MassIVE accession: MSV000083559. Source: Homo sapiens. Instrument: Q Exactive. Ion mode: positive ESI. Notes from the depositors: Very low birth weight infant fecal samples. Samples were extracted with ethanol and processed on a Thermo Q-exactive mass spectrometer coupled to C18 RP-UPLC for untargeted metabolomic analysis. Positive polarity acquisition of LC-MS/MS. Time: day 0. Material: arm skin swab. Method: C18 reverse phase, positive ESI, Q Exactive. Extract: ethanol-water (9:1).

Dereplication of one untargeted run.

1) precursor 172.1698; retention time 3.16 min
55.0547,2209(C4H7+ loss of C6H15NO) 67.0546,6963(C5H7+ loss of C5H15NO)
69.0702,1453(C5H9+ loss of C5H13NO) 71.0495,1216(C4H7O+ loss of C6H15N)
72.0447,1398(C3H6NO+ loss of C7H16) 81.0701,1798(C6H9+ loss of C4H13NO)
83.0857,2119(C6H11+ loss of C4H11NO) 88.9526,1137
89.0710,1802 95.0856,1925(C7H11+ loss of C3H11NO)
97.1012,1368(C7H13+ loss of C3H9NO) 100.1121,2812(C6H14N+ loss of C4H8O)
102.0914,2446(C5H12NO+ loss of C5H10) 107.0856,1049
109.1012,9888(C8H13+ loss of C2H9NO) 122.0192,3416
130.0611,2078 132.0037,1307
142.1465,1816 148.9771,1148
150.0142,6724 172.1696,10000(C10H22NO+ precursor)
What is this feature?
Likely formula C10H21NO ([M+H]+, ion C10H22NO+). Estimated probability 0.91.

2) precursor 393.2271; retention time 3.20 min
81.0700,1781(C6H9+) 83.0493,1283(C5H7O+)
85.0650,1141(C5H9O+) 93.0700,1461(C7H9+)
95.0855,1575(C7H11+) 99.0440,2141(C5H7O2+)
99.0805,1183(C6H11O+) 105.0336,1431(C7H5O+)
107.0854,1809(C8H11+) 109.0647,1544(C7H9O+)
109.1015,1602(C8H13+) 121.1015,1337(C9H13+)
123.0802,1488(C8H11O+) 125.0961,2363(C8H13O+)
127.1120,1732(C8H15O+) 135.0804,1157(C9H11O+)
149.0236,3701(C8H5O3+) 149.0596,2252(C9H9O2+)
150.0266,1910 163.0756,1766(C10H11O2+)
233.1136,1234 393.2252,10000(C22H33O6+ precursor)
Identity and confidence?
Ion formula probably C22H33O6+. This ion alone may not settle the call. Estimated probability 0.67.

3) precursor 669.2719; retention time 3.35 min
67.0546,1886(C5H7+) 79.0545,1443(C6H7+)
81.0701,1781(C6H9+) 83.0493,2646(C5H7O+)
91.0542,2477(C7H7+) 95.0492,5068(C6H7O+)
105.0701,1941(C8H9+) 117.0699,2202(C9H9+)
129.0699,1810(C10H9+) 131.0853,1923(C10H11+)
141.0701,2747(C11H9+) 143.0856,3179(C11H11+)
169.1013,10000(C13H13+) 170.1048,1823
185.1324,1683(C14H17+) 227.1437,6787(C16H19O+)
369.1648,1826 429.1914,1509
489.2082,1591(C24H34NaO9+ loss of C6H12O6) 549.2307,2013
609.2535,3052 669.2728,4690(C30H46NaO15+ precursor)
Annotation?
The ion is C30H46NaO15+. This ion alone may not settle the call. Estimated probability 0.93.

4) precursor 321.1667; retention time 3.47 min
55.0548,1050(C4H7+) 57.0704,1216(C4H9+)
69.0702,1537(C5H9+) 71.0859,1614(C5H11+)
81.0701,1881(C6H9+) 83.0858,936(C6H11+)
85.0650,1233(C5H9O+) 93.0700,1151(C7H9+)
95.0856,1722(C7H11+) 97.1013,1176(C7H13+)
99.0803,1325(C6H11O+) 107.0854,1836(C8H11+)
109.1014,1670(C8H13+) 121.1012,1001(C9H13+)
123.0805,1241(C8H11O+ loss of C8H15NaO4) 125.0959,1547(C8H13O+ loss of C8H13NaO4)
131.0857,918(C10H11+ loss of C6H15NaO5) 135.1171,942(C10H15+ loss of C6H11NaO5)
139.0390,4958(C7H7O3+ loss of C9H19NaO2) 149.0597,10000(C9H9O2+ loss of C7H17NaO3)
151.1113,957(C10H15O+ loss of C6H11NaO4) 321.1668,8658(C16H26NaO5+ precursor)
Identity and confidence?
Likely formula C16H26O5 ([M+Na]+, ion C16H26NaO5+). This ion alone may not settle the call. Estimated probability 0.91.

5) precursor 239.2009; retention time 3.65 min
57.0704,1025(C4H9+ loss of C11H18O2) 59.0496,4766(C3H7O+ loss of C12H20O)
71.0495,734(C4H7O+ loss of C11H20O) 71.0858,10000(C5H11+ loss of C10H16O2)
81.0701,1206(C6H9+ loss of C9H18O2) 89.0598,960
95.0856,1185(C7H11+ loss of C8H16O2) 99.0805,8882(C6H11O+ loss of C9H16O)
105.0335,9395 106.0370,798
109.1013,687(C8H13+ loss of C7H14O2) 123.0443,1129
123.0803,865(C8H11O+ loss of C7H16O) 123.1167,669(C9H15+ loss of C6H12O2)
125.0960,839(C8H13O+ loss of C7H14O) 151.1483,1193(C11H19+ loss of C4H8O2)
163.0754,8784 164.0789,1103
165.0913,780 221.1177,1379
221.1536,872 239.2001,846(C15H27O2+ precursor)
What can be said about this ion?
Likely formula C15H26O2 ([M+H]+, ion C15H27O2+). Estimated probability 0.92.

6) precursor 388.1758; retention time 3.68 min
55.0547,787(C4H7+) 59.0496,5742(C3H7O+)
81.0701,854(C6H9+) 83.0857,683(C6H11+)
91.0542,1120(C7H7+) 93.0699,5811(C7H9+)
95.0492,683(C6H7O+) 95.0855,1064(C7H11+)
105.0335,1243(C7H5O+) 107.0855,729(C8H11+)
109.1013,861(C8H13+) 111.0805,1598(C7H11O+)
125.0961,791(C8H13O+) 133.0647,2069(C9H9O+)
137.0959,635(C9H13O+) 149.0598,10000(C9H9O2+)
150.0632,768 161.0598,5615(C10H9O2+)
183.1019,1251(C10H15O3+) 205.0860,1333(C12H13O3+ loss of C9H13NO3)
279.1942,690 353.2324,1323
Which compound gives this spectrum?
Likely formula C21H22O6 ([M+NH4]+, ion C21H26NO6+). Estimated probability 0.97.

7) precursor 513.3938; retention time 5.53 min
81.0701,857(C6H9+) 95.0857,1493(C7H11+)
109.1013,1010(C8H13+) 119.0856,1120(C9H11+)
121.1013,1294(C9H13+) 133.1014,925(C10H13+)
135.1167,981(C10H15+) 147.1171,764(C11H15+)
163.1482,877(C12H19+) 175.1483,731(C13H19+)
189.1639,4189(C14H21+) 191.1794,5801(C14H23+)
192.1827,719 201.1637,901(C15H21+)
203.1796,10000(C15H23+) 204.1828,1378
217.1955,605(C16H25+) 231.2104,643(C17H27+)
263.2001,1478(C17H27O2+) 393.3530,669(C29H45+ loss of C4H8O4)
453.3738,732(C31H49O2+ loss of C2H4O2) 513.3953,753(C33H53O4+ precursor)
Best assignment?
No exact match. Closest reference: Ursolic acid 3-acetate, CC(=O)OC1CCC2(C)C(CCC3(C)C2CC=C2C4C(C)C(C)CCC4(C(=O)O)CCC23C)C1(C)C ([M+H]+ 499.3782), shifted by +14.0157 (+CH2). So [M+H]+ of C33H52O4. Suggests one more CH2 (methylated form or homolog). The link is tentative.
